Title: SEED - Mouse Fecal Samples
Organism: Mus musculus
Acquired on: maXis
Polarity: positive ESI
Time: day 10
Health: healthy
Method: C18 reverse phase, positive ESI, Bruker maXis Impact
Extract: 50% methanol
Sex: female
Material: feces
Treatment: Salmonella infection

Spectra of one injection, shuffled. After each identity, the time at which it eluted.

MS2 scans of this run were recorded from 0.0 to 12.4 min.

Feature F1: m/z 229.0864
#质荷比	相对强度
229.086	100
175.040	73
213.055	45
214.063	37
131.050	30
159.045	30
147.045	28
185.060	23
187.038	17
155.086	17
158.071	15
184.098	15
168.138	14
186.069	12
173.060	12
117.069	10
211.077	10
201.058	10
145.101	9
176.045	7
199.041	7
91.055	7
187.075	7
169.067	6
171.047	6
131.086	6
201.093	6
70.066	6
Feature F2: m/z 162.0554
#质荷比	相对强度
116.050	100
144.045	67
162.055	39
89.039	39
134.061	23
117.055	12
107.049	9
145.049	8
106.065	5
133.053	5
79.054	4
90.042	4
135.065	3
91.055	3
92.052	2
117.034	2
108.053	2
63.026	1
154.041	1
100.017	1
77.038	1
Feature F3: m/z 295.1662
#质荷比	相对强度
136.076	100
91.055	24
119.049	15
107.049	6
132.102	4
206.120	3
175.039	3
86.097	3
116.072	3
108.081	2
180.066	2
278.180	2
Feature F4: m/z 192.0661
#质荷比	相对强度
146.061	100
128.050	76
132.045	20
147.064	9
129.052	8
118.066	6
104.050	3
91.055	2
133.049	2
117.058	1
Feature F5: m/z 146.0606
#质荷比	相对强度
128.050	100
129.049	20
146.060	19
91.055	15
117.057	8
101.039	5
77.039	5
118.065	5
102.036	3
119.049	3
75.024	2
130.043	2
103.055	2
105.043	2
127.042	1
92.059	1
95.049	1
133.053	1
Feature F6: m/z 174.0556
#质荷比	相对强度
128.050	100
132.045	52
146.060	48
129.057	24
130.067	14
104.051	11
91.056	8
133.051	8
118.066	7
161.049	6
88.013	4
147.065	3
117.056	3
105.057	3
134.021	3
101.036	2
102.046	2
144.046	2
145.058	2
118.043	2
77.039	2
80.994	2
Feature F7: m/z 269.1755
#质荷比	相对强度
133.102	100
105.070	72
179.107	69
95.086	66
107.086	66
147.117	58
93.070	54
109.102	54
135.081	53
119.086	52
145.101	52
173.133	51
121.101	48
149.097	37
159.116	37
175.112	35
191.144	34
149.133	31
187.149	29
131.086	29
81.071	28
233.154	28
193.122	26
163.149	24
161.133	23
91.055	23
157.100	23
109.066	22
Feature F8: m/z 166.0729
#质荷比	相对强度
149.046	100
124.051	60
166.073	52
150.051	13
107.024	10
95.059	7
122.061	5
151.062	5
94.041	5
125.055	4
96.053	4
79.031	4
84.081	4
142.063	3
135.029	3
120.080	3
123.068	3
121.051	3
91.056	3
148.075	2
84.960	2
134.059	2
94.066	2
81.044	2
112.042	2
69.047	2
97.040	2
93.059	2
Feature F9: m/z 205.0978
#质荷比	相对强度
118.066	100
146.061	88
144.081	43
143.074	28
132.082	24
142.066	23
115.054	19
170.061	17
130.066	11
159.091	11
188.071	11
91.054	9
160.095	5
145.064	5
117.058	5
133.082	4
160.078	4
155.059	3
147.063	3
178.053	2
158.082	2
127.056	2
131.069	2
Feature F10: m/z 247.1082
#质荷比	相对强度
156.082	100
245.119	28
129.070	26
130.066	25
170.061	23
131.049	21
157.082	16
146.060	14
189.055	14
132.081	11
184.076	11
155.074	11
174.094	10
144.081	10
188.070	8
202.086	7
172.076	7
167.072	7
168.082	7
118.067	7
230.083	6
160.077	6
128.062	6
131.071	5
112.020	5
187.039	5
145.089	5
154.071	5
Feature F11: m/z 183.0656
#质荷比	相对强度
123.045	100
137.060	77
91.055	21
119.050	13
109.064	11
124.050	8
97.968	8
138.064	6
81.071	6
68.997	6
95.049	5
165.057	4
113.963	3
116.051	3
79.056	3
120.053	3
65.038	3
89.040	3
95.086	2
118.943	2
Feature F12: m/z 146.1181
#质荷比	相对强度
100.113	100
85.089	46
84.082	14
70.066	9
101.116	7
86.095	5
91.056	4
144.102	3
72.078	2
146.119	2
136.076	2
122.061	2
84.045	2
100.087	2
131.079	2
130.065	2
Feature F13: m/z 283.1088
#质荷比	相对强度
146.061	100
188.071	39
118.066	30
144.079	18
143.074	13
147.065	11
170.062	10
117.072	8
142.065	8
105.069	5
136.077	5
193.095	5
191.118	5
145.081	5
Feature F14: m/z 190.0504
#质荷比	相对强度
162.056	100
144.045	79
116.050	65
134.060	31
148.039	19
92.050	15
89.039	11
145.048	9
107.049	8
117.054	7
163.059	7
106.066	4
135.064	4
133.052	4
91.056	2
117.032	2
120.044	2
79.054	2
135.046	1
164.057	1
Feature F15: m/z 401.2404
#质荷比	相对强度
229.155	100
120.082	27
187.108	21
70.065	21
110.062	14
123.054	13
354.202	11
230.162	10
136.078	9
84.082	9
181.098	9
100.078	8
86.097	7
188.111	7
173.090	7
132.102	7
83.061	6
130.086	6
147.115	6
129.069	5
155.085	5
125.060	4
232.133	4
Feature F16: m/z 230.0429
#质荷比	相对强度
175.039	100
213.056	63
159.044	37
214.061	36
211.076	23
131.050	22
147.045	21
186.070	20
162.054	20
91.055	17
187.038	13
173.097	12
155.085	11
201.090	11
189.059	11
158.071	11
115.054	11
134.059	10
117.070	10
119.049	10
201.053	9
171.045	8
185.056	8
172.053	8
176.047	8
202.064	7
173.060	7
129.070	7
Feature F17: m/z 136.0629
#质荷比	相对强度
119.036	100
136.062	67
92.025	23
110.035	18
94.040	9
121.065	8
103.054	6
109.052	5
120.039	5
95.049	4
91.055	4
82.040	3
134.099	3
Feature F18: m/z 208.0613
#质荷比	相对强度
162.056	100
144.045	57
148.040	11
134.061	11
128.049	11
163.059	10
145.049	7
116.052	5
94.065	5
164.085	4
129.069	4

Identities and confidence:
F1 (229.0864): Likely formula C14H12O3 ([M+H]+, ion C14H13O3+). Retention 1.29 min.
Candidates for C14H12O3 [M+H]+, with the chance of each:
- Seselin, CC1(C)C=Cc2c(ccc3ccc(=O)oc23)O1: 12%
- Xanthyletin, CC1(C)C=Cc2cc3ccc(=O)oc3cc2O1: 11%
- none of these: 77%
Annotated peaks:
- 91.055 C7H7+
- 131.050 C9H7O+
- 131.086 C10H11+
- 147.045 C9H7O2+
- 155.086 C12H11+
- 159.045 C10H7O2+
- 173.060 C11H9O2+
- 175.040 C10H7O3+
- 185.060 C12H9O2+
- 186.069 C12H10O2+•
- 187.075 C12H11O2+
- 213.055 C13H9O3+
- 214.063 C13H10O3+•
- 229.086 C14H13O3+ precursor
F2 (162.0554): Composition C9H8NO2+; not identified further. Class: Quinolines and derivatives. Retention 1.68 min.
Annotated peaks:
- 79.054 C6H7+
- 89.039 C7H5+
- 106.065 C7H8N+
- 107.049 C7H7O+
- 116.050 C8H6N+
- 134.061 C8H8NO+
- 144.045 C9H6NO+
- 162.055 C9H8NO2+ precursor
F3 (295.1662): H-Tyr-Leu-OH, CC(C)CC(NC(=O)C(N)Cc1ccc(O)cc1)C(=O)O or a close isomer (C15H22N2O4, [M+H]+). Retention 2.10 min.
Candidates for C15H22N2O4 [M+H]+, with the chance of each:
- H-Tyr-Leu-OH, CC(C)CC(NC(=O)C(N)Cc1ccc(O)cc1)C(=O)O: 40%
- H-Tyr-Ile-OH, CCC(C)C(NC(=O)C(N)Cc1ccc(O)cc1)C(=O)O: 9%
- none of these: 51%
Annotated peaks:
- 91.055 C7H7+
- 107.049 C7H7O+
- 119.049 C8H7O+
- 136.076 C8H10NO+
F4 (192.0661): [M+H]+, C10H9NO3, O=C(O)CC1C(=O)Nc2ccccc21, (2-oxo-2,3-dihydro-1H-indol-3-yl)acetic acid [level 2] The isomer 2-oxo-1,2,3,4-tetrahydroquinoline-4-carboxylic acid (O=C1CC(C(=O)O)c2ccccc2N1) fits about as well. Retention 2.57 min.
Annotated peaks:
- 91.055 C7H7+
- 104.050 C7H6N+
- 118.066 C8H8N+
- 128.050 C9H6N+
- 132.045 C8H6NO+
- 146.061 C9H8NO+
F5 (146.0606): Composition C9H8NO+; not identified further. Possibly formed in the source. Retention 2.57 min.
Annotated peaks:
- 77.039 C6H5+
- 91.055 C7H7+
- 101.039 C8H5+
- 118.065 C8H8N+
- 128.050 C9H6N+
- 146.060 C9H8NO+ precursor
F6 (174.0556): Composition C10H8NO2+; not identified further. Retention 2.58 min.
Candidates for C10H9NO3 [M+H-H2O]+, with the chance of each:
- (2-oxo-2,3-dihydro-1H-indol-3-yl)acetic acid, O=C(O)CC1C(O)=Nc2ccccc21: 30%
- none of these: 70%
Annotated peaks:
- 118.066 C8H8N+
- 128.050 C9H6N+
- 129.057 C9H7N+•
- 132.045 C8H6NO+
- 146.060 C9H8NO+
F7 (269.1755): Composition C15H25O4+; not identified further. Retention 2.67 min.
Candidates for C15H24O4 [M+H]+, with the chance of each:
- Deoxydihydro-artemisinin, CC1CCC2C(C)C(O)OC3OC4(C)CCC1C32O4: 6%
- CC1CCC2C(C)COC3OC4(C)CCC1C32OO4: 4%
- none of these: 90%
Annotated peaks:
- 81.071 C6H9+
- 91.055 C7H7+
- 93.070 C7H9+
- 95.086 C7H11+
- 105.070 C8H9+
- 107.086 C8H11+
- 109.066 C7H9O+
- 109.102 C8H13+
- 119.086 C9H11+
- 121.101 C9H13+
- 131.086 C10H11+
- 133.102 C10H13+
- 135.081 C9H11O+
- 145.101 C11H13+
- 147.117 C11H15+
- 149.097 C10H13O+
- 149.133 C11H17+
- 159.116 C12H15+
- 161.133 C12H17+
- 163.149 C12H19+
- 173.133 C13H17+
- 175.112 C12H15O+
- 179.107 C11H15O2+
- 187.149 C14H19+
- 191.144 C13H19O+
- 233.154 C15H21O2+
F8 (166.0729): Likely formula C6H7N5O ([M+H]+, ion C6H8N5O+). Retention 0.32 min.
Candidates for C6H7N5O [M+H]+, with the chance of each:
- 7-MeG, Cn1cnc2nc(N)nc(O)c21: 37%
- 9-Methylguanine, Cn1cnc2c(O)nc(N)nc21: 5%
- none of these: 58%
Annotated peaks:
- 107.024 C5H3N2O+
- 124.051 C5H6N3O+
- 149.046 C6H5N4O+
- 166.073 C6H8N5O+ precursor
F9 (205.0978): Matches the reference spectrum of Tryptophan. Formula C11H12N2O2, ion [M+H]+, structure c1ccc2c(CC(N)C(=O)O)c[nH]c2c1. Retention 0.92 min.
Annotated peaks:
- 91.054 C7H7+
- 115.054 C9H7+
- 118.066 C8H8N+ (*c1c[nH]c2ccccc12)
- 127.056 C10H7+
- 130.066 C9H8N+ indolylmethyl (quinolinium)
- 132.082 C9H10N+ (*Cc1c[nH]c2ccccc12)
- 142.066 C10H8N+
- 143.074 C10H9N+•
- 144.081 C10H10N+
- 146.061 C9H8NO+
- 170.061 C11H8NO+
- 188.071 C11H10NO2+
F10 (247.1082): Likely formula C13H14N2O3 ([M+H]+, ion C13H15N2O3+). Retention 1.45 min.
Candidates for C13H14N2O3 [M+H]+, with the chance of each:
- O=C(O)C1Cc2c([nH]c3ccccc23)C(CO)N1: 38%
- 3-(2-acetyl-1H-indol-3-yl)-2-aminopropanoic acid, CC(=O)c1[nH]c2ccccc2c1CC(N)C(=O)O: 4%
- 3-(3-acetylindol-3-yl)-2-aminopropanoic acid, CC(=O)C1(CC(N)C(=O)O)C=Nc2ccccc21: 3%
- none of these: 55%
Annotated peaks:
- 118.067 C8H8N+
- 129.070 C10H9+
- 130.066 C9H8N+
- 131.049 C9H7O+
- 132.081 C9H10N+
- 144.081 C10H10N+
- 146.060 C9H8NO+
- 155.074 C11H9N+•
- 156.082 C11H10N+
- 168.082 C12H10N+
- 170.061 C11H8NO+
- 172.076 C11H10NO+
- 184.076 C12H10NO+
- 187.039 C11H7O3+
- 189.055 C11H9O3+
- 230.083 C13H12NO3+
F11 (183.0656): Likely formula C9H10O4 ([M+H]+, ion C9H11O4+). Retention 1.20 min.
Candidates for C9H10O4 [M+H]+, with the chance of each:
- 3,5-Dihydroxyphenylpropionoic acid, O=C(O)CCc1cc(O)cc(O)c1: 29%
- O=C(O)CCC1=CC(=O)C(O)C=C1 (in silico): 3%
- Hydroxyphenyllactic acid, O=C(O)C(O)Cc1ccc(O)cc1: 3%
- none of these: 65%
Annotated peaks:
- 68.997 C3HO2+
- 81.071 C6H9+
- 91.055 C7H7+
- 95.049 C6H7O+
- 109.064 C7H9O+
- 119.050 C8H7O+
- 123.045 C7H7O2+
- 137.060 C8H9O2+
F12 (146.1181): Composition C7H16NO2+; not identified further. Retention 0.31 min.
Annotated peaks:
- 70.066 C4H8N+
- 84.082 C5H10N+
- 100.113 C6H14N+
- 146.119 C7H16NO2+ precursor
F13 (283.1088): Composition C16H15N2O3+; not identified further. Retention 2.49 min.
Candidates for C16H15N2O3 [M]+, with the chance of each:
- O=C(O)C(Cc1c[nH]c2ccccc12)[n+]1cccc(O)c1 (in silico): 23%
- none of these: 77%
Annotated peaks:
- 118.066 C8H8N+
- 136.077 C8H10NO+
- 143.074 C10H9N+•
- 146.061 C9H8NO+
- 170.062 C11H8NO+
- 188.071 C11H10NO2+
F14 (190.0504): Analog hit: 3-Cyano-7-hydroxycoumarin | N#Cc1cc2ccc(O)cc2oc1=O | [M+H]+ | delta +2.0157 | +H2. Ion C10H8NO3+, neutral C10H7NO3. Suggests two more hydrogens (a reduced form). Treat the relationship as a lead only. Retention 1.68 min.
Annotated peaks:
- 89.039 C7H5+
- 106.066 C7H8N+
- 107.049 C7H7O+
- 116.050 C8H6N+
- 134.060 C8H8NO+
- 144.045 C9H6NO+
- 162.056 C9H8NO2+
F15 (401.2404): Likely formula C18H32N4O6 ([M+H]+, ion C18H33N4O6+). Retention 2.18 min.
Candidates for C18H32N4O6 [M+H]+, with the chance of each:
- CCC(C)C(NC(=O)C1CCCN1C(=O)C(C)NC(=O)C(N)C(C)O)C(=O)O (in silico): 7%
- CCC(C)C(NC(=O)C1CCCN1C(=O)C(NC(=O)C(C)N)C(C)O)C(=O)O (in silico): 6%
- none of these: 87%
Annotated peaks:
- 70.065 C4H8N+
- 83.061 C4H7N2+
- 84.082 C5H10N+
- 86.097 C5H12N+
- 120.082 C8H10N+
- 125.060 C7H9O2+
- 132.102 C6H14NO2+
- 181.098 C9H13N2O2+
- 187.108 C8H15N2O3+
- 229.155 C11H21N2O3+
F16 (230.0429): Composition C10H9NNaO4+; not identified further. Another ion of the same compound would help confirm this. Retention 1.64 min.
Annotated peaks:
- 91.055 C7H7+
- 115.054 C9H7+
- 117.070 C9H9+
- 119.049 C8H7O+
- 131.050 C9H7O+
- 147.045 C9H7O2+
- 159.044 C10H7O2+
- 175.039 C10H7O3+
- 187.038 C9H8NaO3+
F17 (136.0629): Composition C5H6N5+; not identified further. Retention 0.35 min.
Annotated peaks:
- 92.025 C4H2N3+
- 94.040 C4H4N3+
- 109.052 C4H5N4+
- 119.036 C5H3N4+
- 136.062 C5H6N5+ precursor
F18 (208.0613): Likely formula C10H9NO4 ([M+H]+, ion C10H10NO4+). Retention 0.76 min.
Candidates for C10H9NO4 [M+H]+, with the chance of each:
- 2-(7-hydroxy-2-oxo-1,3-dihydroindol-3-yl)acetic acid, O=C(O)CC1C(=O)Nc2c(O)cccc21: 14%
- 2-(6-hydroxy-2-oxo-1,3-dihydroindol-3-yl)acetic acid, O=C(O)CC1C(=O)Nc2cc(O)ccc21: 5%
- 2-(5-hydroxy-2-oxo-1,3-dihydroindol-3-yl)acetic acid, O=C(O)CC1C(=O)Nc2ccc(O)cc21 (in silico): 3%
- none of these: 78%
Annotated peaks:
- 94.065 C6H8N+
- 128.049 C9H6N+
- 134.061 C8H8NO+
- 144.045 C9H6NO+
- 148.040 C8H6NO2+
- 162.056 C9H8NO2+
